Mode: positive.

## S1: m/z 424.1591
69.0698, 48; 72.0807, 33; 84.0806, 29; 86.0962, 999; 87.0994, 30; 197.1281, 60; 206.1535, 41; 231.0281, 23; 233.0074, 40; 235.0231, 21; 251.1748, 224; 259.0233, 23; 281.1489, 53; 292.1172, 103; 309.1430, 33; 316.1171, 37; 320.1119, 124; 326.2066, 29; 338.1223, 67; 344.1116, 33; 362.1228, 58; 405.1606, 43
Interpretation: Ion C20H26NO9+, likely [M+H]+ of C20H25NO9; structure open. Estimated probability 0.92. RT = 203 s.
Peaks:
  362.1228 C18H20NO7+ (C2H6O2 lost)
  338.1223 C16H20NO7+ (C4H6O2 lost)
  320.1119 C16H18NO6+ (C4H8O3 lost)
  292.1172 C15H18NO5+ (C5H8O4 lost)
  206.1535 C13H20NO+
  86.0962 C5H12N+
  69.0698 C5H9+

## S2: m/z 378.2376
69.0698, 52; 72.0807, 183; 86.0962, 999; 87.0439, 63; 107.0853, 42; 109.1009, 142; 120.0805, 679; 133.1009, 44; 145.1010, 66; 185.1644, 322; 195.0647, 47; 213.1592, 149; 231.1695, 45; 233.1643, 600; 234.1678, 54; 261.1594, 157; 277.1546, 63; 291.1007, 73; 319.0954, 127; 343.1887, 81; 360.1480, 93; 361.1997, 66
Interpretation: Ion C20H32N3O4+, likely [M+H]+ of C20H31N3O4; structure open. Estimated probability 0.95. RT = 203 s.
Peaks:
  277.1546 C15H21N2O3+ (C5H11NO lost)
  261.1594 C15H21N2O2+ (C5H11NO2 lost)
  233.1643 C14H21N2O+ (C6H11NO3 lost)
  231.1695 C11H23N2O3+ (C9H9NO lost)
  213.1592 C11H21N2O2+ (C9H11NO2 lost)
  195.0647 C10H11O4+ (C10H21N3 lost)
  185.1644 C10H21N2O+ (C10H11NO3 lost)
  145.1010 C11H13+
  133.1009 C10H13+
  120.0805 C8H10N+
  109.1009 C8H13+
  107.0853 C8H11+
  87.0439 C4H7O2+
  86.0962 C5H12N+
  72.0807 C4H10N+
  69.0698 C5H9+
Chance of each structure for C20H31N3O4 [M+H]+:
  Ile-Phe-Val, CCC(C)C(N)C(=O)NC(Cc1ccccc1)C(=O)NC(C(=O)O)C(C)C 0.23
  Leu-Phe-Val, CC(C)CC(N)C(=O)NC(Cc1ccccc1)C(=O)NC(C(=O)O)C(C)C 0.05
  Leu-Val-Phe, CC(C)CC(N)C(=O)NC(C(=O)NC(Cc1ccccc1)C(=O)O)C(C)C 0.04
  something else 0.68

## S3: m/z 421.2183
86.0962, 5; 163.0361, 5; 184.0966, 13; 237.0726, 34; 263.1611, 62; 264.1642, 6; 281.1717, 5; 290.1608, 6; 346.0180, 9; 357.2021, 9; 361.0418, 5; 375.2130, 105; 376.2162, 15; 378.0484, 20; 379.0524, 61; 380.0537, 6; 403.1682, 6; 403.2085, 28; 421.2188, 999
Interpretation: Ion C21H34NaO7+, likely [M+Na]+ of C21H34O7; structure open. Estimated probability 0.93. RT = 204 s.
Peaks:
  421.2188 precursor
  403.2085 C21H32NaO6+ (H2O lost)
  375.2130 C20H32NaO5+ (CH2O2 lost)
  357.2021 C20H30NaO4+ (CH2O2 + H2O lost)
  281.1717 C14H26NaO4+ (C7H8O3 lost)
  263.1611 C14H24NaO3+ (C7H10O4 lost)
  237.0726 C10H14NaO5+ (C11H20O2 lost)
  163.0361 C7H8NaO3+

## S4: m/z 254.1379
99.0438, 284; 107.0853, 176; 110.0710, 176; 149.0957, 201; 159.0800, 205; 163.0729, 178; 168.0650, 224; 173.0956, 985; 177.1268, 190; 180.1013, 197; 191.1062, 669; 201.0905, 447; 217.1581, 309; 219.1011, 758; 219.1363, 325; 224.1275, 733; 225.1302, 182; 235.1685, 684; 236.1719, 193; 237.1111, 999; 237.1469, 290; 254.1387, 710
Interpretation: The ion is C13H20NO4+. Estimated probability 1.00. RT = 205 s.
Peaks:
  254.1387 precursor
  237.1111 C13H17O4+ (NH3 lost)
  224.1275 C12H18NO3+ (CH2O lost)
  219.1011 C13H15O3+ (H2O + NH3 lost)
  201.0905 C13H13O2+ (2 H2O + NH3 lost)
  191.1062 C12H15O2+ (CH5NO2 lost)
  180.1013 C10H14NO2+ (C3H6O2 lost)
  177.1268 C12H17O+ (CH3NO3 lost)
  173.0956 C12H13O+ (CH7NO3 lost)
  168.0650 C8H10NO3+ (C5H10O lost)
  159.0800 C11H11O+ (C2H9NO3 lost)
  149.0957 C10H13O+ (C3H7NO3 lost)
  107.0853 C8H11+ (C5H9NO4 lost)
  99.0438 C5H7O2+ (C8H13NO2 lost)

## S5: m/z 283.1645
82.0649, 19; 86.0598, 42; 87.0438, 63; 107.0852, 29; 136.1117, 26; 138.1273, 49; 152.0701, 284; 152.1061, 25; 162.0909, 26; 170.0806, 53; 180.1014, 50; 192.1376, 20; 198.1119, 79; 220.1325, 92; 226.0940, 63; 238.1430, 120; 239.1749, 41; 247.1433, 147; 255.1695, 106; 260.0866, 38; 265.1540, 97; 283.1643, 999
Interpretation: Ion formula probably C14H23N2O4+. Estimated probability 0.63. RT = 205 s.
Peaks:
  283.1643 precursor
  265.1540 C14H21N2O3+ (H2O lost)
  255.1695 C13H23N2O3+ (CO lost)
  247.1433 C14H19N2O2+ (2 H2O lost)
  239.1749 C13H23N2O2+ (CO2 lost)
  238.1430 C13H20NO3+ (CH3NO lost)
  226.0940 C10H14N2O4+•
  220.1325 C13H18NO2+ (CH5NO2 lost)
  198.1119 C10H16NO3+ (C4H7NO lost)
  192.1376 C12H18NO+ (C2H5NO3 lost)
  180.1014 C10H14NO2+ (C4H9NO2 lost)
  170.0806 C8H12NO3+ (C6H11NO lost)
  162.0909 C10H12NO+ (C4H11NO3 lost)
  152.1061 C9H14NO+ (C5H9NO3 lost)
  152.0701 C8H10NO2+ (C6H13NO2 lost)
  138.1273 C9H16N+ (C5H7NO4 lost)
  136.1117 C9H14N+ (C5H9NO4 lost)
  107.0852 C8H11+ (C6H12N2O4 lost)
  87.0438 C4H7O2+ (C10H16N2O2 lost)
  86.0598 C4H8NO+ (C10H15NO3 lost)
  82.0649 C5H8N+

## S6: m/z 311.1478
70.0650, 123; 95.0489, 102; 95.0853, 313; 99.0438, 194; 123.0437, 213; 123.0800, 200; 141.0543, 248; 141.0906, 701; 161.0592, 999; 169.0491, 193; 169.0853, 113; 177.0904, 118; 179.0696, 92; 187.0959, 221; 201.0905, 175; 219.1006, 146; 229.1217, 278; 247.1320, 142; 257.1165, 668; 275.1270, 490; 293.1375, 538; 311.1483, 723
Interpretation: Formula only (level 4): C16H22O6, [M+H]+. RT = 205 s.
Peaks:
  311.1483 precursor
  293.1375 C16H21O5+ (H2O lost)
  275.1270 C16H19O4+ (2 H2O lost)
  257.1165 C16H17O3+ (3 H2O lost)
  247.1320 C15H19O3+ (CH2O2 + H2O lost)
  229.1217 C15H17O2+ (CH6O4 lost)
  219.1006 C13H15O3+ (C3H8O3 lost)
  201.0905 C13H13O2+ (C3H10O4 lost)
  187.0959 C9H15O4+ (C7H8O2 lost)
  179.0696 C10H11O3+ (C6H12O3 lost)
  177.0904 C11H13O2+ (C5H10O4 lost)
  169.0853 C9H13O3+ (C7H10O3 lost)
  169.0491 C8H9O4+ (C8H14O2 lost)
  161.0592 C10H9O2+ (C6H14O4 lost)
  141.0906 C8H13O2+ (C8H10O4 lost)
  141.0543 C7H9O3+ (C9H14O3 lost)
  123.0800 C8H11O+ (C8H12O5 lost)
  123.0437 C7H7O2+ (C9H16O4 lost)
  99.0438 C5H7O2+
  95.0853 C7H11+
  95.0489 C6H7O+

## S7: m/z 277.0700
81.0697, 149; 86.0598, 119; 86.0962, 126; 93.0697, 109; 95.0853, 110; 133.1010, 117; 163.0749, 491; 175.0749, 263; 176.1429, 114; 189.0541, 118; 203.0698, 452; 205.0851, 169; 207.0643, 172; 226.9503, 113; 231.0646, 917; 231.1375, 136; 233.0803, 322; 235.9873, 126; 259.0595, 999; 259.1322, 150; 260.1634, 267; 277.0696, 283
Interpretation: Best formula C14H12O6 as [M+H]+; not identified further. RT = 207 s.
Peaks:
  277.0696 precursor
  259.0595 C14H11O5+ (H2O lost)
  233.0803 C13H13O4+ (CO2 lost)
  231.0646 C13H11O4+ (CH2O2 lost)
  207.0643 C11H11O4+ (C3H2O2 lost)
  205.0851 C12H13O3+ (C2O3 lost)
  203.0698 C12H11O3+ (C2H2O3 lost)
  189.0541 C11H9O3+ (C3H4O3 lost)
  175.0749 C11H11O2+ (C3H2O4 lost)
  163.0749 C10H11O2+ (C4H2O4 lost)
  93.0697 C7H9+ (C7H4O6 lost)
  81.0697 C6H9+ (C8H4O6 lost)

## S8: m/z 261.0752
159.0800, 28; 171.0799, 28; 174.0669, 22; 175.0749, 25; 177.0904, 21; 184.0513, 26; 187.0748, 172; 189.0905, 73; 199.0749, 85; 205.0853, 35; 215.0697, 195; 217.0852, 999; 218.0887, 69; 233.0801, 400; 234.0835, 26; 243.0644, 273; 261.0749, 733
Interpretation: The ion is C14H13O5+. May be an in-source fragment. Estimated probability 1.00. RT = 207 s.
Peaks:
  261.0749 precursor
  243.0644 C14H11O4+ (H2O lost)
  233.0801 C13H13O4+ (CO lost)
  217.0852 C13H13O3+ (CO2 lost)
  215.0697 C13H11O3+ (CH2O2 lost)
  199.0749 C13H11O2+ (CH2O3 lost)
  189.0905 C12H13O2+ (C2O3 lost)
  187.0748 C12H11O2+ (C2H2O3 lost)

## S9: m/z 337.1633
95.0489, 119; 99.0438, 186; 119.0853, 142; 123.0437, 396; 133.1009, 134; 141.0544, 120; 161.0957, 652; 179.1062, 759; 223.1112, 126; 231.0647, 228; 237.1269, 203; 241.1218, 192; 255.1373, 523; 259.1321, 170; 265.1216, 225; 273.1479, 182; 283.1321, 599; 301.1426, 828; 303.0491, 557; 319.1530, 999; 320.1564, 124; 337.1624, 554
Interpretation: Ion formula probably C18H25O6+. Estimated probability 0.56. RT = 208 s.
Peaks:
  337.1624 precursor
  319.1530 C18H23O5+ (H2O lost)
  301.1426 C18H21O4+ (2 H2O lost)
  283.1321 C18H19O3+ (3 H2O lost)
  273.1479 C17H21O3+ (CH2O2 + H2O lost)
  265.1216 C18H17O2+ (H8O4 lost)
  259.1321 C16H19O3+ (C2H6O3 lost)
  255.1373 C17H19O2+ (CH6O4 lost)
  241.1218 C16H17O2+ (C2H8O4 lost)
  237.1269 C17H17O+ (CH8O5 lost)
  223.1112 C16H15O+ (C2H10O5 lost)
  179.1062 C11H15O2+ (C7H10O4 lost)
  161.0957 C11H13O+ (C7H12O5 lost)
  141.0544 C7H9O3+ (C11H16O3 lost)
  133.1009 C10H13+
  123.0437 C7H7O2+
  119.0853 C9H11+
  99.0438 C5H7O2+
  95.0489 C6H7O+

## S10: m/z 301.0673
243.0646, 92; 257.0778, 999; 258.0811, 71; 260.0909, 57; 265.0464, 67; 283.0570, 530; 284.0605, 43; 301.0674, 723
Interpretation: Ion C14H14NaO6+, likely [M+Na]+ of C14H14O6; structure open. Estimated probability 0.97. RT = 210 s.
Peaks:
  301.0674 precursor
  283.0570 C14H12NaO5+ (H2O lost)
  257.0778 C13H14NaO4+ (CO2 lost)
  243.0646 C14H11O4+ (H3NaO2 lost)
Chance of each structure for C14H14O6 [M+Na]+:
  Alternarienonic acid, COc1cc(O)c(C(=O)O)c(C2=C(C)CC(O)C2=O)c1 0.12
  COc1cc(O)c2c(c1)C(C(=O)O)=C(C)CC(O)C2=O 0.03
  something else 0.85

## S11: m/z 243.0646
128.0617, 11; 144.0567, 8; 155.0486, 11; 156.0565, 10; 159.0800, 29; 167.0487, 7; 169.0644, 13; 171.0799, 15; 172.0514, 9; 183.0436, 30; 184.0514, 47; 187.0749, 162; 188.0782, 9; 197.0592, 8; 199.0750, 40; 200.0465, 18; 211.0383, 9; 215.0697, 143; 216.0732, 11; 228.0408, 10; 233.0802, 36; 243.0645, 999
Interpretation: The ion is C14H11O4+. May be an in-source fragment. Estimated probability 1.00. RT = 210 s.
Peaks:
  243.0645 precursor
  215.0697 C13H11O3+ (CO lost)
  211.0383 C13H7O3+ (CH4O lost)
  200.0465 C12H8O3+•
  199.0750 C13H11O2+ (CO2 lost)
  197.0592 C13H9O2+ (CH2O2 lost)
  187.0749 C12H11O2+ (C2O2 lost)
  184.0514 C12H8O2+•
  183.0436 C12H7O2+ (C2H4O2 lost)
  171.0799 C12H11O+ (C2O3 lost)
  169.0644 C12H9O+ (C2H2O3 lost)
  167.0487 C12H7O+ (C2H4O3 lost)
  159.0800 C11H11O+ (C3O3 lost)
  155.0486 C11H7O+ (C3H4O3 lost)

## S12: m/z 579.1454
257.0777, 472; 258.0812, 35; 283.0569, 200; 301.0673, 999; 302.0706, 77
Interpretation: The ion is C28H28NaO12+. Estimated probability 0.97. RT = 210 s.
Peaks:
  301.0673 C14H14NaO6+
  283.0569 C14H12NaO5+
  257.0777 C13H14NaO4+

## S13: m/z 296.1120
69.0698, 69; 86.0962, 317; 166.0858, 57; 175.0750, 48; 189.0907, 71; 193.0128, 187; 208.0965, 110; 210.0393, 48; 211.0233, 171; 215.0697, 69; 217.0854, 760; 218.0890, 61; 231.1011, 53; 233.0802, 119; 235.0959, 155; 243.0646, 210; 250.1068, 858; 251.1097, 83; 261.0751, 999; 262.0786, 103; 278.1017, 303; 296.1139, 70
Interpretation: The ion is C14H18NO6+. Estimated probability 1.00. RT = 210 s.
Peaks:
  296.1139 precursor
  278.1017 C14H16NO5+ (H2O lost)
  261.0751 C14H13O5+ (H2O + NH3 lost)
  250.1068 C13H16NO4+ (CH2O2 lost)
  243.0646 C14H11O4+ (2 H2O + NH3 lost)
  235.0959 C13H15O4+ (CH3NO2 lost)
  233.0802 C13H13O4+ (CH5NO2 lost)
  217.0854 C13H13O3+ (CH5NO3 lost)
  215.0697 C13H11O3+ (CH7NO3 lost)
  211.0233 C9H7O6+ (C5H11N lost)
  210.0393 C9H8NO5+ (C5H10O lost)
  208.0965 C11H14NO3+ (C3H4O3 lost)
  193.0128 C9H5O5+ (C5H13NO lost)
  189.0907 C12H13O2+ (C2H5NO4 lost)
  175.0750 C11H11O2+ (C3H7NO4 lost)
  166.0858 C9H12NO2+ (C5H6O4 lost)
  69.0698 C5H9+

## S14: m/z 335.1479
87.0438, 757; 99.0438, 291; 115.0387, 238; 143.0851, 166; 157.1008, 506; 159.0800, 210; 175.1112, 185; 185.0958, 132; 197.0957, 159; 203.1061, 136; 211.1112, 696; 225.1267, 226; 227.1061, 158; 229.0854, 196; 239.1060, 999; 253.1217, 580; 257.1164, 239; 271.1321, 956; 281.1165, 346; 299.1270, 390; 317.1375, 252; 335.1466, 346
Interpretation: The ion is C18H23O6+. Estimated probability 0.99. RT = 212 s.
Peaks:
  335.1466 precursor
  317.1375 C18H21O5+ (H2O lost)
  299.1270 C18H19O4+ (2 H2O lost)
  281.1165 C18H17O3+ (3 H2O lost)
  271.1321 C17H19O3+ (CH2O2 + H2O lost)
  257.1164 C16H17O3+ (C2H6O3 lost)
  253.1217 C17H17O2+ (CH6O4 lost)
  239.1060 C16H15O2+ (C2H8O4 lost)
  229.0854 C14H13O3+ (C4H10O3 lost)
  227.1061 C15H15O2+ (C3H8O4 lost)
  225.1267 C16H17O+ (C2H6O5 lost)
  211.1112 C15H15O+ (C3H8O5 lost)
  203.1061 C13H15O2+ (C5H8O4 lost)
  197.0957 C14H13O+ (C4H10O5 lost)
  185.0958 C13H13O+ (C5H10O5 lost)
  175.1112 C12H15O+ (C6H8O5 lost)
  159.0800 C11H11O+ (C7H12O5 lost)
  157.1008 C12H13+ (C6H10O6 lost)
  143.0851 C11H11+ (C7H12O6 lost)
  115.0387 C5H7O3+
  99.0438 C5H7O2+
  87.0438 C4H7O2+

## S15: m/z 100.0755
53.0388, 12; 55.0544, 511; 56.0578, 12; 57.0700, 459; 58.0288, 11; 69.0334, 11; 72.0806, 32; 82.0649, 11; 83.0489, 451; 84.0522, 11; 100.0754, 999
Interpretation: The ion is C5H10NO+. Estimated probability 1.00. RT = 213 s.
Peaks:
  100.0754 precursor
  83.0489 C5H7O+ (NH3 lost)
  72.0806 C4H10N+ (CO lost)
  57.0700 C4H9+ (HNCO lost)
  55.0544 C4H7+ (CH3NO lost)

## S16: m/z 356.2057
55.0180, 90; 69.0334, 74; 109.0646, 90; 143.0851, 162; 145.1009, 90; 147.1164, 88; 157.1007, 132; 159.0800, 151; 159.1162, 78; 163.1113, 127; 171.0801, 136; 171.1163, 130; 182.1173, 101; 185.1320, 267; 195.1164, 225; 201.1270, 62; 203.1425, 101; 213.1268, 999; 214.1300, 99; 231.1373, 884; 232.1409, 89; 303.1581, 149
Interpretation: Ion C18H30NO6+, likely [M+NH4]+ of C18H26O6; structure open. Estimated probability 0.98. RT = 214 s.
Peaks:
  303.1581 C18H23O4+ (2 H2O + NH3 lost)
  231.1373 C15H19O2+ (C3H11NO4 lost)
  213.1268 C15H17O+ (C3H13NO5 lost)
  203.1425 C14H19O+ (C4H11NO5 lost)
  195.1164 C15H15+ (C3H15NO6 lost)
  185.1320 C14H17+ (C4H13NO6 lost)
  182.1173 C10H16NO2+ (C8H14O4 lost)
  171.1163 C13H15+ (C5H15NO6 lost)
  171.0801 C12H11O+ (C6H19NO5 lost)
  163.1113 C11H15O+ (C7H15NO5 lost)
  159.1162 C12H15+ (C6H15NO6 lost)
  159.0800 C11H11O+ (C7H19NO5 lost)
  157.1007 C12H13+ (C6H17NO6 lost)
  147.1164 C11H15+
  145.1009 C11H13+
  143.0851 C11H11+
  109.0646 C7H9O+
  69.0334 C4H5O+
  55.0180 C3H3O+

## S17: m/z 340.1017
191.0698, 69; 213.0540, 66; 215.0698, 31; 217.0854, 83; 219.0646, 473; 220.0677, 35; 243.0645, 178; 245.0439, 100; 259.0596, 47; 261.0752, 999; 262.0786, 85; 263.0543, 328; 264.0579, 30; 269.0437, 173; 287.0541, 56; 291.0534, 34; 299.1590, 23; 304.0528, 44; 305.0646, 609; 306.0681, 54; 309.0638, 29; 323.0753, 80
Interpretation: The ion is C15H18NO8+. Estimated probability 1.00. RT = 214 s.
Peaks:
  323.0753 C15H15O8+ (NH3 lost)
  305.0646 C15H13O7+ (H2O + NH3 lost)
  287.0541 C15H11O6+ (2 H2O + NH3 lost)
  269.0437 C15H9O5+ (H9NO3 lost)
  263.0543 C13H11O6+ (C2H7NO2 lost)
  261.0752 C14H13O5+ (CH5NO3 lost)
  259.0596 C14H11O5+ (CH7NO3 lost)
  245.0439 C13H9O5+ (C2H9NO3 lost)
  243.0645 C14H11O4+ (CH7NO4 lost)
  219.0646 C12H11O4+ (C3H7NO4 lost)
  217.0854 C13H13O3+ (C2H5NO5 lost)
  213.0540 C13H9O3+ (C2H9NO5 lost)
  191.0698 C11H11O3+ (C4H7NO5 lost)

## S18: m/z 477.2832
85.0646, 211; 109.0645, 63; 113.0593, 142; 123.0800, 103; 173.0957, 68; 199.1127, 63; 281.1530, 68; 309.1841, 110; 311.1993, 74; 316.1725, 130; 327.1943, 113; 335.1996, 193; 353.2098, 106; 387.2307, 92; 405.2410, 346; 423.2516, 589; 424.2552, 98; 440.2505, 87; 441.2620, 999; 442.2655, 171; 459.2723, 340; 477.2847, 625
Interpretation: The ion is C27H41O7+. Estimated probability 1.00. RT = 216 s.
Peaks:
  477.2847 precursor
  459.2723 C27H39O6+ (H2O lost)
  441.2620 C27H37O5+ (2 H2O lost)
  423.2516 C27H35O4+ (3 H2O lost)
  405.2410 C27H33O3+ (H8O4 lost)
  387.2307 C27H31O2+ (H10O5 lost)
  327.1943 C21H27O3+ (C6H14O4 lost)
  311.1993 C21H27O2+ (C6H14O5 lost)
  173.0957 C12H13O+
  123.0800 C8H11O+
  113.0593 C6H9O2+
  109.0645 C7H9O+
  85.0646 C5H9O+

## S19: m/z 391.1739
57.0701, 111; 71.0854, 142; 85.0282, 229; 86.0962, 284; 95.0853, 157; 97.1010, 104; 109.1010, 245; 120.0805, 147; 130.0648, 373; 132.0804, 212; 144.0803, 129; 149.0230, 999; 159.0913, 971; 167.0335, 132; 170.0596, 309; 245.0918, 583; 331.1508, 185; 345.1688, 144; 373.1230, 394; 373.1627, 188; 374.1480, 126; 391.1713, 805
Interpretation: C22H22N4O3, [M+H]+: H-trp-trp-oh or an isomer (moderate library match). NC(Cc1c[nH]c2ccccc12)C(=O)NC(Cc1c[nH]c2ccccc12)C(=O)O. Class: Carboxylic acids and derivatives. RT = 216 s.
Peaks:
  391.1713 precursor
  374.1480 C22H20N3O3+ (NH3 lost)
  245.0918 C13H13N2O3+ (C9H10N2 lost)
  170.0596 C11H8NO+
  159.0913 C10H11N2+
  149.0230 C8H5O3+
  144.0803 C10H10N+
  132.0804 C9H10N+
  130.0648 C9H8N+
  120.0805 C8H10N+
  86.0962 C5H12N+
  71.0854 C5H11+
  57.0701 C4H9+

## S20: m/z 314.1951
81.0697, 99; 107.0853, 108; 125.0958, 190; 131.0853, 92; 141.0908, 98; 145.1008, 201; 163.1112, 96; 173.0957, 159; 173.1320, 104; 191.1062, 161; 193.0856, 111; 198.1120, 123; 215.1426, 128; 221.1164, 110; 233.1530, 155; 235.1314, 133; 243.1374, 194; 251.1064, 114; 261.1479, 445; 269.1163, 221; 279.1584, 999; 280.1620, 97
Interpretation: Ion C16H28NO5+, likely [M+NH4]+ of C16H24O5; structure open. Estimated probability 0.98. RT = 216 s.
Peaks:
  279.1584 C16H23O4+ (H2O + NH3 lost)
  261.1479 C16H21O3+ (2 H2O + NH3 lost)
  243.1374 C16H19O2+ (H9NO3 lost)
  235.1314 C14H19O3+ (C2H9NO2 lost)
  233.1530 C15H21O2+ (CH7NO3 lost)
  221.1164 C13H17O3+ (C3H11NO2 lost)
  215.1426 C15H19O+ (CH9NO4 lost)
  198.1120 C10H16NO3+ (C6H12O2 lost)
  173.1320 C13H17+ (C3H11NO5 lost)
  163.1112 C11H15O+ (C5H13NO4 lost)
  145.1008 C11H13+ (C5H15NO5 lost)
  141.0908 C8H13O2+ (C8H15NO3 lost)
  131.0853 C10H11+ (C6H17NO5 lost)
  125.0958 C8H13O+ (C8H15NO4 lost)
  107.0853 C8H11+
  81.0697 C6H9+

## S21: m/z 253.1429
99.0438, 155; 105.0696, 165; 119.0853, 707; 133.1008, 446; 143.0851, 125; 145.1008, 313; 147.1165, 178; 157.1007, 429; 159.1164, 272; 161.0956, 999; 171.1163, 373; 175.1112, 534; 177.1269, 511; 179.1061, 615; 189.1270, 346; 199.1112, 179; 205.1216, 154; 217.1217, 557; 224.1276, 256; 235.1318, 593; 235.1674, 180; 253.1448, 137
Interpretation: Ion C14H21O4+, likely [M+H]+ of C14H20O4; structure open. Estimated probability 0.75. RT = 216 s.
Peaks:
  253.1448 precursor
  235.1318 C14H19O3+ (H2O lost)
  217.1217 C14H17O2+ (2 H2O lost)
  205.1216 C13H17O2+ (CH4O2 lost)
  199.1112 C14H15O+ (3 H2O lost)
  189.1270 C13H17O+ (CH2O2 + H2O lost)
  179.1061 C11H15O2+ (C3H6O2 lost)
  177.1269 C12H17O+ (C2H4O3 lost)
  175.1112 C12H15O+ (C2H6O3 lost)
  171.1163 C13H15+ (CH6O4 lost)
  161.0956 C11H13O+ (C3H8O3 lost)
  159.1164 C12H15+ (C2H6O4 lost)
  157.1007 C12H13+ (C2H8O4 lost)
  147.1165 C11H15+ (C3H6O4 lost)
  145.1008 C11H13+ (C3H8O4 lost)
  143.0851 C11H11+ (C3H10O4 lost)
  133.1008 C10H13+ (C4H8O4 lost)
  119.0853 C9H11+ (C5H10O4 lost)
  105.0696 C8H9+ (C6H12O4 lost)
  99.0438 C5H7O2+ (C9H14O2 lost)

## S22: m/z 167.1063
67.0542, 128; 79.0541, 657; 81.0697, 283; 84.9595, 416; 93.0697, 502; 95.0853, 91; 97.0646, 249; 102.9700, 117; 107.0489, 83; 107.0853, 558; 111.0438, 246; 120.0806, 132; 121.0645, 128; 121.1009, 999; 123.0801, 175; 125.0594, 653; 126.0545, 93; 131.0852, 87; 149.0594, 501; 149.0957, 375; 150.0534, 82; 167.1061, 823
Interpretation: The ion is best explained as C10H15O2+. RT = 217 s.
Peaks:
  167.1061 precursor
  149.0957 C10H13O+ (H2O lost)
  131.0852 C10H11+ (2 H2O lost)
  125.0594 C7H9O2+ (C3H6 lost)
  123.0801 C8H11O+ (C2H4O lost)
  121.1009 C9H13+ (CH2O2 lost)
  121.0645 C8H9O+ (C2H6O lost)
  111.0438 C6H7O2+ (C4H8 lost)
  107.0853 C8H11+ (C2H4O2 lost)
  107.0489 C7H7O+ (C3H8O lost)
  97.0646 C6H9O+ (C4H6O lost)
  95.0853 C7H11+ (C3H4O2 lost)
  93.0697 C7H9+ (C3H6O2 lost)
  81.0697 C6H9+ (C4H6O2 lost)
  79.0541 C6H7+ (C4H8O2 lost)
  67.0542 C5H7+ (C5H8O2 lost)

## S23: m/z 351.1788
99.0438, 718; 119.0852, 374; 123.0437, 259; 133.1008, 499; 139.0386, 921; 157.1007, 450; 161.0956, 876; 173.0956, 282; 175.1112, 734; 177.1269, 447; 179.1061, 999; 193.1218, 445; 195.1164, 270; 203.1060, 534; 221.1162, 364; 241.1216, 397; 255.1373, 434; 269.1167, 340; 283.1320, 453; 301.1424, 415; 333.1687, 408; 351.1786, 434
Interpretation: The ion is C19H27O6+. Estimated probability 0.99. RT = 218 s.
Peaks:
  351.1786 precursor
  333.1687 C19H25O5+ (H2O lost)
  301.1424 C18H21O4+ (CH6O2 lost)
  283.1320 C18H19O3+ (CH8O3 lost)
  269.1167 C17H17O3+ (C2H10O3 lost)
  255.1373 C17H19O2+ (C2H8O4 lost)
  241.1216 C16H17O2+ (C3H10O4 lost)
  221.1162 C13H17O3+ (C6H10O3 lost)
  203.1060 C13H15O2+ (C6H12O4 lost)
  193.1218 C12H17O2+ (C7H10O4 lost)
  179.1061 C11H15O2+ (C8H12O4 lost)
  177.1269 C12H17O+ (C7H10O5 lost)
  175.1112 C12H15O+ (C7H12O5 lost)
  173.0956 C12H13O+ (C7H14O5 lost)
  161.0956 C11H13O+ (C8H14O5 lost)
  157.1007 C12H13+ (C7H14O6 lost)
  139.0386 C7H7O3+
  133.1008 C10H13+
  123.0437 C7H7O2+
  119.0852 C9H11+
  99.0438 C5H7O2+

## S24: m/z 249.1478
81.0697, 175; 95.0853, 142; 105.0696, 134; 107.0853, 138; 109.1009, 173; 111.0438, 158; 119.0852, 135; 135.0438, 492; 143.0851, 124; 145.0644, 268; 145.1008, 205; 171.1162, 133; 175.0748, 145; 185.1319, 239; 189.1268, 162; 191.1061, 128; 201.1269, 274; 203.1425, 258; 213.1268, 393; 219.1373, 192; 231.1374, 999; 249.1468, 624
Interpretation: The ion is C15H21O3+. Estimated probability 1.00. RT = 218 s.
Peaks:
  249.1468 precursor
  231.1374 C15H19O2+ (H2O lost)
  219.1373 C14H19O2+ (CH2O lost)
  213.1268 C15H17O+ (2 H2O lost)
  203.1425 C14H19O+ (CH2O2 lost)
  201.1269 C14H17O+ (CH4O2 lost)
  191.1061 C12H15O2+ (C3H6O lost)
  189.1268 C13H17O+ (C2H4O2 lost)
  185.1319 C14H17+ (CH2O2 + H2O lost)
  175.0748 C11H11O2+ (C4H10O lost)
  171.1162 C13H15+ (C2H6O3 lost)
  145.1008 C11H13+ (C4H8O3 lost)
  145.0644 C10H9O+ (C5H12O2 lost)
  143.0851 C11H11+ (C4H10O3 lost)
  135.0438 C8H7O2+ (C7H14O lost)
  119.0852 C9H11+ (C6H10O3 lost)
  111.0438 C6H7O2+ (C9H14O lost)
  109.1009 C8H13+ (C7H8O3 lost)
  107.0853 C8H11+ (C7H10O3 lost)
  105.0696 C8H9+ (C7H12O3 lost)
  95.0853 C7H11+ (C8H10O3 lost)
  81.0697 C6H9+ (C9H12O3 lost)

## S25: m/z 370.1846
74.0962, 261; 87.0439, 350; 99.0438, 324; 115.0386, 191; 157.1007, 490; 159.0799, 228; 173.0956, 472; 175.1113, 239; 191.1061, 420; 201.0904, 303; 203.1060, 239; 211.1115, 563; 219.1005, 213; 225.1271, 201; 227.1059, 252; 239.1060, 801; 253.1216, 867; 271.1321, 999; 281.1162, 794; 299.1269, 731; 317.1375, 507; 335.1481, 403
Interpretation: The ion is C18H28NO7+. Estimated probability 0.99. RT = 219 s.
Peaks:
  335.1481 C18H23O6+ (H2O + NH3 lost)
  317.1375 C18H21O5+ (2 H2O + NH3 lost)
  299.1269 C18H19O4+ (H9NO3 lost)
  281.1162 C18H17O3+ (H11NO4 lost)
  271.1321 C17H19O3+ (CH9NO4 lost)
  253.1216 C17H17O2+ (CH11NO5 lost)
  239.1060 C16H15O2+ (C2H13NO5 lost)
  227.1059 C15H15O2+ (C3H13NO5 lost)
  225.1271 C16H17O+ (C2H11NO6 lost)
  219.1005 C13H15O3+ (C5H13NO4 lost)
  211.1115 C15H15O+ (C3H13NO6 lost)
  203.1060 C13H15O2+ (C5H13NO5 lost)
  201.0904 C13H13O2+ (C5H15NO5 lost)
  191.1061 C12H15O2+ (C6H13NO5 lost)
  175.1113 C12H15O+ (C6H13NO6 lost)
  173.0956 C12H13O+ (C6H15NO6 lost)
  159.0799 C11H11O+
  157.1007 C12H13+
  115.0386 C5H7O3+
  99.0438 C5H7O2+
  87.0439 C4H7O2+

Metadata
Organism: Alternaria
MS platform: Q Exactive
Run details: material: fungal culture extract; extract: ethyl acetate; time: 3 weeks; method: C18 reverse phase, positive ESI, Q Exactive
Title: Chemical and Genetic Fungal Diversity
